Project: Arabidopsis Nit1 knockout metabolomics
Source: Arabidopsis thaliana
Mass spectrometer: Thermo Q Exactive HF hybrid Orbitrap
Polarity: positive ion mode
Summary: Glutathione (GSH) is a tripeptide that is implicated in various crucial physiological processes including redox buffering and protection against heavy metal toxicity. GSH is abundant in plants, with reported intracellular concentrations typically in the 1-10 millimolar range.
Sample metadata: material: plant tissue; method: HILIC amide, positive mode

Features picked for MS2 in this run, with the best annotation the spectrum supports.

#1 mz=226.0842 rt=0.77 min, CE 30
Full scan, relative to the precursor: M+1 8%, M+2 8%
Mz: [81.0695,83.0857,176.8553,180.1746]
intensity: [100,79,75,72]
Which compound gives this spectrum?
Ion C9H17KNO3+, likely [M+K]+ of C9H17NO3; structure open. Class: Fatty Acyls. This ion alone may not settle the call. Confidence 0.91.
Annotated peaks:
83.0857 C6H11+ (loss of C3H6KNO3)
81.0695 C6H9+ (loss of C3H8KNO3)

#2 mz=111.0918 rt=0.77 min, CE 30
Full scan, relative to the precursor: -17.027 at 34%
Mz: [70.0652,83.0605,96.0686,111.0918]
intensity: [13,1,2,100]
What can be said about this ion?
Composition C6H11N2+; not identified further. Confidence 0.99.
Annotated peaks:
111.0918 precursor
83.0605 C4H7N2+ (loss of C2H4)
70.0652 C4H8N+ (loss of C2H3N)

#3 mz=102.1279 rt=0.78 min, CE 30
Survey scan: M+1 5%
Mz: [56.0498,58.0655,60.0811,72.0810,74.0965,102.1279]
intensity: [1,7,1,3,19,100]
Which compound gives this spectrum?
Ion C6H16N+, likely [M+H]+ of C6H15N; structure open. Class: Organonitrogen compounds. Confidence 0.92.
Annotated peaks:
102.1279 precursor
74.0965 C4H12N+ (loss of C2H4)
72.0810 C4H10N+ (loss of C2H6)
60.0811 C3H10N+ (loss of C3H6)
58.0655 C3H8N+ (loss of C3H8)
Candidates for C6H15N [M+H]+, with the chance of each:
Triethylamine, CCN(CC)CC: 0.45
other: 0.55
